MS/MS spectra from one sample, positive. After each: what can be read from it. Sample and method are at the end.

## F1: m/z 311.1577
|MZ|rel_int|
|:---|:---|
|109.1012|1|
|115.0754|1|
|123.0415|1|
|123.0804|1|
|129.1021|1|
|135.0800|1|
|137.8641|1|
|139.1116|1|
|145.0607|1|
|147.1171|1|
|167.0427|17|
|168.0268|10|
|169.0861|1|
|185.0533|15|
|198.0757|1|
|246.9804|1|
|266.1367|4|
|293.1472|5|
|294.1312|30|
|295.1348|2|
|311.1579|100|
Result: Ion C13H24N2NaO5+, likely [M+Na]+ of C13H24N2O5; structure open. Class: Carboxylic acids and derivatives. RT 3.7 min.
Peak assignments: 311.1579: C13H24N2NaO5+ precursor; 294.1312: C13H21NNaO5+ (NH3 lost); 293.1472: C13H22N2NaO4+ (H2O lost); 266.1367: C12H21NNaO4+ (CH3NO lost); 185.0533: C5H10N2NaO4+; 168.0268: C5H7NNaO4+; 167.0427: C5H8N2NaO3+; 145.0607: C5H9N2O3+

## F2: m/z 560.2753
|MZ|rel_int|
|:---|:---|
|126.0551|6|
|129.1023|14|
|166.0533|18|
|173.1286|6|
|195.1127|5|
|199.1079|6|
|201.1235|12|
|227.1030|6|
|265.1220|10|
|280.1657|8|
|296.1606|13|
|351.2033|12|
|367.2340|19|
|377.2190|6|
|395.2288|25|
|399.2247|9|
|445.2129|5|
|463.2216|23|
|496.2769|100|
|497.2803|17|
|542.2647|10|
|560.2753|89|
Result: Ion C24H42N5O8S+, likely [M+H]+ of C24H41N5O8S; structure open. Class: Polypeptides. RT 0.7 min.
Peak assignments: 560.2753: C24H42N5O8S+ precursor; 542.2647: C24H40N5O7S+ (H2O lost); 496.2769: C23H38N5O7+ (CH4OS lost); 463.2216: C19H35N4O7S+ (C5H7NO lost); 445.2129: C19H33N4O6S+; 399.2247: C18H31N4O6+; 395.2288: C19H31N4O5+; 377.2190: C19H29N4O4+; 351.2033: C17H27N4O4+; 296.1606: C14H22N3O4+; 280.1657: C14H22N3O3+; 227.1030: C10H15N2O4+; 201.1235: C9H17N2O3+; 199.1079: C9H15N2O3+; 195.1127: C10H15N2O2+; 173.1286: C8H17N2O2+; 166.0533: C5H12NO3S+; 126.0551: C6H8NO2+
Structure candidates for C24H41N5O8S [M+H]+, most likely first: 0.15 CC(C)C(NC(=O)C(NC(=O)C1CCCN1C(=O)C1CCCN1)C(C)O)C(=O)NC(CCS(C)=O)C(=O)O (in silico); 0.85 other

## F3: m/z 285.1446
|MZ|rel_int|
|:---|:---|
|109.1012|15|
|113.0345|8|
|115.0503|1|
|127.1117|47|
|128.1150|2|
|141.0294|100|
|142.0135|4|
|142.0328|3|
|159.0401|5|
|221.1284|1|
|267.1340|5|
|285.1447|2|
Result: Composition C13H21N2O5+; not identified further. RT 4.4 min.
Peak assignments: 285.1447: C13H21N2O5+ precursor; 267.1340: C13H19N2O4+ (H2O lost); 159.0401: C5H7N2O4+; 141.0294: C5H5N2O3+; 127.1117: C8H15O+; 113.0345: C4H5N2O2+; 109.1012: C8H13+

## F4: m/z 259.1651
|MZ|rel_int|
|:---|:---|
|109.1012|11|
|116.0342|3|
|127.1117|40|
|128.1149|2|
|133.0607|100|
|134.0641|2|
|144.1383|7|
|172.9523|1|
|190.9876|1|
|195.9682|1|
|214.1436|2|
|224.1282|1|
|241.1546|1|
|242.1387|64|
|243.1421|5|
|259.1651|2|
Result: C12H22N2O4, [M+H]+: CCCCCCCC(=O)NC(CC(N)=O)C(=O)O or an isomer (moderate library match). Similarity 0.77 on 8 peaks. RT 3.8 min.
Peak assignments: 259.1651: C12H23N2O4+ precursor; 242.1387: C12H20NO4+ (NH3 lost); 224.1282: C12H18NO3+ (H2O + NH3 lost); 214.1436: C11H20NO3+ (CH3NO lost); 144.1383: C8H18NO+; 133.0607: C4H9N2O3+; 127.1117: C8H15O+; 116.0342: C4H6NO3+; 109.1012: C8H13+

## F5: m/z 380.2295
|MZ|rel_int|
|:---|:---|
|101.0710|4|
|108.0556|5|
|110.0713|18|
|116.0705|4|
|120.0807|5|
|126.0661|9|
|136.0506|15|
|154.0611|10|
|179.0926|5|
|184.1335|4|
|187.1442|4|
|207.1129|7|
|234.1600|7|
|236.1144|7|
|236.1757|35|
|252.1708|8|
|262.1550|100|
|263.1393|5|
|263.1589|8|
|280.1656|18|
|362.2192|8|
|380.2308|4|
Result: Level 4: C18H29N5O4 | [M+H]+. RT 3.1 min.
Peak assignments: 380.2308: C18H30N5O4+ precursor; 362.2192: C18H28N5O3+ (H2O lost); 280.1656: C14H22N3O3+; 263.1393: C14H19N2O3+; 262.1550: C14H20N3O2+; 252.1708: C13H22N3O2+; 236.1757: C13H22N3O+; 236.1144: C10H14N5O2+; 234.1600: C13H20N3O+; 207.1129: C11H15N2O2+; 184.1335: C10H18NO2+; 179.0926: C8H11N4O+; 154.0611: C6H8N3O2+; 136.0506: C6H6N3O+; 126.0661: C5H8N3O+; 120.0807: C8H10N+; 110.0713: C5H8N3+; 108.0556: C5H6N3+; 101.0710: C4H9N2O+

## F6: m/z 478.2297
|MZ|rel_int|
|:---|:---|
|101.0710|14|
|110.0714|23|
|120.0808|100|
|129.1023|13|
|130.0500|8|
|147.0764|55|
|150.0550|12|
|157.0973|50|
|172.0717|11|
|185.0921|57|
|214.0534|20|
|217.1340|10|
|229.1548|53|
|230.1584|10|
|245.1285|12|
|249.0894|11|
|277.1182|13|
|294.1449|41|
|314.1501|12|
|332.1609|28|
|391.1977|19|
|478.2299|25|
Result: Ion C22H32N5O7+, likely [M+H]+ of C22H31N5O7; structure open. Class: Polypeptides. RT 1.7 min.
Peak assignments: 478.2299: C22H32N5O7+ precursor; 391.1977: C19H27N4O5+ (C3H5NO2 lost); 332.1609: C17H22N3O4+; 314.1501: C17H20N3O3+; 294.1449: C14H20N3O4+; 277.1182: C14H17N2O4+; 249.0894: C15H11N3O+•; 245.1285: C14H17N2O2+; 229.1548: C11H21N2O3+; 217.1340: C13H17N2O+; 185.0921: C8H13N2O3+; 172.0717: C6H10N3O3+; 157.0973: C7H13N2O2+; 150.0550: C8H8NO2+; 147.0764: C5H11N2O3+; 130.0500: C5H8NO3+; 120.0808: C8H10N+; 110.0714: C5H8N3+; 101.0710: C4H9N2O+
Structure candidates for C22H31N5O7 [M+H]+, most likely first: 0.13 NC(=O)CCC(NC(=O)C(Cc1ccccc1)NC(=O)C1CCCN1C(=O)C(N)CO)C(=O)O (in silico); 0.87 other

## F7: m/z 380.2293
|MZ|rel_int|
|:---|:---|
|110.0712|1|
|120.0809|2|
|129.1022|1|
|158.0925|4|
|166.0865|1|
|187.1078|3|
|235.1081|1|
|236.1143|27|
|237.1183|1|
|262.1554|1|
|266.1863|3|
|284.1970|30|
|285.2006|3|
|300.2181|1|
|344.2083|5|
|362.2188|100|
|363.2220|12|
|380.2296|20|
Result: C18H30N5O4+ fits the precursor and fragments; [M+H]+ of C18H29N5O4. Structure not assigned. RT 2.5 min.
Peak assignments: 380.2296: C18H30N5O4+ precursor; 362.2188: C18H28N5O3+ (H2O lost); 344.2083: C18H26N5O2+ (2 H2O lost); 284.1970: C14H26N3O3+ (C4H4N2O lost); 236.1143: C10H14N5O2+

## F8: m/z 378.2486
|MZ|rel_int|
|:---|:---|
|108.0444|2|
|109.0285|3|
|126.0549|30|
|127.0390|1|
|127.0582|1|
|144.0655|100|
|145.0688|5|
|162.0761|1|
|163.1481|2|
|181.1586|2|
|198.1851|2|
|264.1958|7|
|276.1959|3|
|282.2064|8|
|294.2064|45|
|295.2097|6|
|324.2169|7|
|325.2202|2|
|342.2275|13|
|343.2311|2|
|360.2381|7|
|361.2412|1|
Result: Ion C18H36NO7+, likely [M+H]+ of C18H35NO7; structure open. RT 4.9 min.
Peak assignments: 360.2381: C18H34NO6+ (H2O lost); 342.2275: C18H32NO5+ (2 H2O lost); 324.2169: C18H30NO4+ (3 H2O lost); 294.2064: C17H28NO3+ (CH8O4 lost); 282.2064: C16H28NO3+ (C2H8O4 lost); 264.1958: C16H26NO2+; 144.0655: C6H10NO3+; 126.0549: C6H8NO2+
Structure candidates for C18H35NO7 [M+H]+, most likely first: 0.15 CCCCCCCCCC(O)CC(=O)NC1C(O)OC(CO)C(O)C1O (in silico); 0.09 CCCCCCCCCC(O)CC(=O)NC(C=O)C(O)C(O)C(O)CO; 0.03 CCCCCCCCCCC(O)C(=O)NC1C(O)OC(CO)C(O)C1O (in silico); 0.73 other

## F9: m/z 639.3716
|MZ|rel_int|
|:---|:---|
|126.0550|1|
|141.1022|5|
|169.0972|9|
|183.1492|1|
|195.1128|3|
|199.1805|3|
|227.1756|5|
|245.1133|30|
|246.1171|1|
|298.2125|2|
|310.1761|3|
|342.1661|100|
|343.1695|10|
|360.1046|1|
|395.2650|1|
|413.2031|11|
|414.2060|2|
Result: Ion C30H51N6O9+, likely [M+H]+ of C30H50N6O9; structure open. Class: Polypeptides. RT 2.3 min.
Peak assignments: 413.2031: C18H29N4O7+; 342.1661: C15H24N3O6+; 245.1133: C10H17N2O5+; 227.1756: C12H23N2O2+; 169.0972: C8H13N2O2+; 141.1022: C7H13N2O+

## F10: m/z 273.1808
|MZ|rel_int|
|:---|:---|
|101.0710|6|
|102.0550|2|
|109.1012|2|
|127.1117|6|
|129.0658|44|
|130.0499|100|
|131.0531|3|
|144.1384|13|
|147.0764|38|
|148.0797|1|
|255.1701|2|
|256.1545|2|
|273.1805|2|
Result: [M+H]+ of C13H24N2O4; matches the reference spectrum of CCCCCCCC(=O)NC(CCC(N)=O)C(=O)O. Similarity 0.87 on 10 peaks. RT 4.0 min.
Peak assignments: 273.1805: C13H25N2O4+ precursor; 256.1545: C13H22NO4+ (NH3 lost); 255.1701: C13H23N2O3+ (H2O lost); 147.0764: C5H11N2O3+ from *NC(CCC(N)=O)C(=O)O; 144.1384: C8H18NO+ from *NC(=O)CCCCCCC; 130.0499: C5H8NO3+ from *C(CCC(N)=O)C(=O)O; 129.0658: C5H9N2O2+; 127.1117: C8H15O+ from *C(=O)CCCCCCC; 109.1012: C8H13+; 102.0550: C4H8NO2+; 101.0710: C4H9N2O+

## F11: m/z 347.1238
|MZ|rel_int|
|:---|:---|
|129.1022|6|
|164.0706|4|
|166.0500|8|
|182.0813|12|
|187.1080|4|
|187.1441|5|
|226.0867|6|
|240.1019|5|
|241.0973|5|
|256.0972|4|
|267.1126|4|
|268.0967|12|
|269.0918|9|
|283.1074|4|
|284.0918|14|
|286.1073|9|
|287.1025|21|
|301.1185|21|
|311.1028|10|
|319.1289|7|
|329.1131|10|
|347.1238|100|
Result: Ion C17H19N2O6+, likely [M+H]+ of C17H18N2O6; structure open. RT 2.3 min.
Peak assignments: 347.1238: C17H19N2O6+ precursor; 329.1131: C17H17N2O5+ (H2O lost); 319.1289: C16H19N2O5+ (CO lost); 311.1028: C17H15N2O4+ (2 H2O lost); 301.1185: C16H17N2O4+ (CH2O2 lost); 287.1025: C15H15N2O4+ (C2H4O2 lost); 286.1073: C16H16NO4+ (CH3NO2 lost); 284.0918: C16H14NO4+ (CH5NO2 lost); 283.1074: C16H15N2O3+ (CH2O2 + H2O lost); 269.0918: C15H13N2O3+ (C2H6O3 lost); 268.0967: C16H14NO3+ (CH5NO3 lost); 267.1126: C16H15N2O2+ (CH4O4 lost); 256.0972: C15H14NO3+ (C2H5NO3 lost); 241.0973: C14H13N2O2+; 240.1019: C15H14NO2+; 226.0867: C14H12NO2+; 182.0813: C9H12NO3+; 166.0500: C8H8NO3+; 164.0706: C9H10NO2+

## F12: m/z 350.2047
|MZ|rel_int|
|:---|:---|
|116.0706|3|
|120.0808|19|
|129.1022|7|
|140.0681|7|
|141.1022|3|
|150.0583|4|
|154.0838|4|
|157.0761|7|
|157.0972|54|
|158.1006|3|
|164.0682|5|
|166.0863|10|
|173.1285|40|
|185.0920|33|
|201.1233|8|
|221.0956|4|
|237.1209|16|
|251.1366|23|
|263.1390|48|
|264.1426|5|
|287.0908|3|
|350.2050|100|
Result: Ion C16H29N3NaO4+, likely [M+Na]+ of C16H29N3O4; structure open. RT 2.0 min.
Peak assignments: 350.2050: C16H29N3NaO4+ precursor; 263.1390: C14H19N2O3+ (C2H10NNaO lost); 251.1366: C11H20N2NaO3+ (C5H9NO lost); 237.1209: C10H18N2NaO3+; 201.1233: C9H17N2O3+; 185.0920: C8H13N2O3+; 173.1285: C8H17N2O2+; 166.0863: C9H12NO2+; 164.0682: C7H11NNaO2+; 157.0972: C7H13N2O2+; 157.0761: C10H9N2+; 154.0838: C6H13NNaO2+; 141.1022: C7H13N2O+; 140.0681: C5H11NNaO2+; 120.0808: C8H10N+; 116.0706: C5H10NO2+

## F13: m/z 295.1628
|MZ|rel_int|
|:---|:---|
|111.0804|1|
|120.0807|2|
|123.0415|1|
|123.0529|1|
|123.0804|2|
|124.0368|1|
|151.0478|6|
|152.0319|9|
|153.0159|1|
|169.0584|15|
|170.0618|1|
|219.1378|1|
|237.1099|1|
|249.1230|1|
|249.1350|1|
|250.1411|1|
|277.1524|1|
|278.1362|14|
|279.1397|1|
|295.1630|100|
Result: Ion C13H24N2NaO4+, likely [M+Na]+ of C13H24N2O4; structure open. Class: Carboxylic acids and derivatives. RT 3.9 min.
Peak assignments: 295.1630: C13H24N2NaO4+ precursor; 278.1362: C13H21NNaO4+ (NH3 lost); 277.1524: C13H22N2NaO3+ (H2O lost); 250.1411: C12H21NNaO3+ (CH3NO lost); 237.1099: C11H18NaO4+ (C2H6N2 lost); 169.0584: C5H10N2NaO3+; 153.0159: C5H6NaO4+; 152.0319: C5H7NNaO3+; 151.0478: C5H8N2NaO2+; 124.0368: C4H7NNaO2+; 123.0804: C8H11O+; 123.0529: C4H8N2NaO+; 120.0807: C8H10N+; 111.0804: C7H11O+
Structure candidates for C13H24N2O4 [M+Na]+, most likely first: 0.21 N-octanoylglutamine, CCCCCCCC(=O)NC(CCC(N)=O)C(=O)O; 0.79 other

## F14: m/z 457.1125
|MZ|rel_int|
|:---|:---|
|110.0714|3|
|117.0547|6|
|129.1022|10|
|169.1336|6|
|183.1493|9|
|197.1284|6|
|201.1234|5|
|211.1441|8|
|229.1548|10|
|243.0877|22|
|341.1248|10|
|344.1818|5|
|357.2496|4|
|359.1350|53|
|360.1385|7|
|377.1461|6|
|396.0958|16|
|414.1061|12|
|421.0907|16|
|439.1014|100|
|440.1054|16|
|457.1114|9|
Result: C17H21N4O9P, [M+H]+: flavin mononucleotide or an isomer (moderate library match). n1c(O)c2nc3cc(C)c(C)cc3n(CC(O)C(O)C(O)COP(=O)(O)O)c-2nc1=O. Compound class: Nucleosides, nucleotides, and analogues > Flavin nucleotides. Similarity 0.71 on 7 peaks. RT 2.0 min.
Peak assignments: 457.1114: C17H22N4O9P+ precursor; 439.1014: C17H20N4O8P+ (H2O lost); 421.0907: C17H18N4O7P+ (2 H2O lost); 396.0958: C16H19N3O7P+ (CH3NO2 lost); 359.1350: C17H19N4O5+ (H3PO4 lost); 243.0877: C12H11N4O2+

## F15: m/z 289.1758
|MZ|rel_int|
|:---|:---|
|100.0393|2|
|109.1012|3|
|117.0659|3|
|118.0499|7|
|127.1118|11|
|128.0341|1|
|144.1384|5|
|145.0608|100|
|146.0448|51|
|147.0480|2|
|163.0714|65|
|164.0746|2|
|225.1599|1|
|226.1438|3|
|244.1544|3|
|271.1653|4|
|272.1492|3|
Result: Ion C13H25N2O5+, likely [M+H]+ of C13H24N2O5; structure open. Class: Carboxylic acids and derivatives. RT 3.7 min.
Peak assignments: 271.1653: C13H23N2O4+ (H2O lost); 163.0714: C5H11N2O4+; 146.0448: C5H8NO4+; 145.0608: C5H9N2O3+; 144.1384: C8H18NO+; 127.1118: C8H15O+; 118.0499: C4H8NO3+
Structure candidates for C13H24N2O5 [M+H]+, most likely first: 0.08 CCCCCCCC(=O)NC(CC(O)C(N)=O)C(=O)O (in silico); 0.05 CCCCCCCC(=O)NC(C(=O)O)C(O)CC(N)=O (in silico); 0.87 other

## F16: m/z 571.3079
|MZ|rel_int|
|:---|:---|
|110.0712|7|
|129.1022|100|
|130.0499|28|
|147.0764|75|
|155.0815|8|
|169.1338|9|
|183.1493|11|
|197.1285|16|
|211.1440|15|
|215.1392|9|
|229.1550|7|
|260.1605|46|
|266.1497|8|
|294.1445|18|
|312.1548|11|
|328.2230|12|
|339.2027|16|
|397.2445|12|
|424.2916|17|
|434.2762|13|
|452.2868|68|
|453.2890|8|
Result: Ion C25H43N6O9+, likely [M+H]+ of C25H42N6O9; structure open. RT 2.2 min.
Peak assignments: 328.2230: C16H30N3O4+; 312.1548: C14H22N3O5+; 294.1445: C14H20N3O4+; 266.1497: C13H20N3O3+; 260.1605: C11H22N3O4+; 229.1550: C11H21N2O3+; 215.1392: C10H19N2O3+; 211.1440: C11H19N2O2+; 197.1285: C10H17N2O2+; 183.1493: C10H19N2O+; 169.1338: C9H17N2O+; 155.0815: C7H11N2O2+; 147.0764: C5H11N2O3+; 130.0499: C5H8NO3+; 110.0712: C5H8N3+

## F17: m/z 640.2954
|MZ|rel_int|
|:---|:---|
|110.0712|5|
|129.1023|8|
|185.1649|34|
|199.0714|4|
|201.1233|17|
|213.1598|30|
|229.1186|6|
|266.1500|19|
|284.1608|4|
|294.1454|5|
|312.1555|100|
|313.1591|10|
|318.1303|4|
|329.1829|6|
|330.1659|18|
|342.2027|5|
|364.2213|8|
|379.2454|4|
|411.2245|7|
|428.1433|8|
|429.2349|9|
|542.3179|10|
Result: Ion C25H47N5O12P+, likely [M+H]+ of C25H46N5O12P; structure open. RT 2.6 min.
Peak assignments: 542.3179: C25H44N5O8+ (H3PO4 lost); 428.1433: C14H27N3O10P+; 379.2454: C17H35N2O7+; 342.2027: C16H28N3O5+; 330.1659: C14H24N3O6+; 312.1555: C14H22N3O5+; 294.1454: C14H20N3O4+; 284.1608: C13H22N3O4+; 266.1500: C13H20N3O3+; 229.1186: C10H17N2O4+; 213.1598: C11H21N2O2+; 201.1233: C9H17N2O3+; 185.1649: C10H21N2O+; 110.0712: C5H8N3+

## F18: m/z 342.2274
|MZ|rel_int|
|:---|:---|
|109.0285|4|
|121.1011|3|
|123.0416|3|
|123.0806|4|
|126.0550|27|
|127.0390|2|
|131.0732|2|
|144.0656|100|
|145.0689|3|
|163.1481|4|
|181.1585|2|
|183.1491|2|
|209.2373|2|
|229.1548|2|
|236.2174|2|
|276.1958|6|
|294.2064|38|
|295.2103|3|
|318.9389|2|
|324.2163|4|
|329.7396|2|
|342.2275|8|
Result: Composition C18H32NO5+; not identified further. RT 5.0 min.
Peak assignments: 342.2275: C18H32NO5+ precursor; 324.2163: C18H30NO4+ (H2O lost); 294.2064: C17H28NO3+ (CH4O2 lost); 276.1958: C17H26NO2+ (CH6O3 lost); 163.1481: C12H19+; 144.0656: C6H10NO3+; 126.0550: C6H8NO2+; 123.0806: C8H11O+; 109.0285: C6H5O2+

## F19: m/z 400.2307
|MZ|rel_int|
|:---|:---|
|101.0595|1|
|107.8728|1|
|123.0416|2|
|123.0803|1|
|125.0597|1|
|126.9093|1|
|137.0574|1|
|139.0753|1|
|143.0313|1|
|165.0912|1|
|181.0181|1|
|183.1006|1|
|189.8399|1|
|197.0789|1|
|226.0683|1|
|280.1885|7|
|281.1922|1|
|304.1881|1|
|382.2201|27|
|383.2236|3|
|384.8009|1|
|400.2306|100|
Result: Ion C18H35NNaO7+, likely [M+Na]+ of C18H35NO7; structure open. RT 4.9 min.
Peak assignments: 400.2306: C18H35NNaO7+ precursor; 382.2201: C18H33NNaO6+ (H2O lost); 280.1885: C14H27NNaO3+; 226.0683: C8H13NNaO5+; 137.0574: C6H10NaO2+; 123.0803: C8H11O+; 123.0416: C5H8NaO2+
Structure candidates for C18H35NO7 [M+Na]+, most likely first: 0.14 CCCCCCCCCC(O)CC(=O)NC(C=O)C(O)C(O)C(O)CO; 0.05 CCCCCCCCCC(O)CC(=O)NC1C(O)OC(CO)C(O)C1O (in silico); 0.81 other

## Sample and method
Organism: Pseudomonas sp. GM50
Acquired on: Q Exactive
Study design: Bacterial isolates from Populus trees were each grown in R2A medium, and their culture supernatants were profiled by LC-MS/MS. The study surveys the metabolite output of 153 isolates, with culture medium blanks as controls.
Extract: methanol-water (1:1)
Medium: R2A
Method: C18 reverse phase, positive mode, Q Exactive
Material: culture supernatant
Strain: Pseudomonas sp. GM50
Study: Populus trees 153 microbial isolates
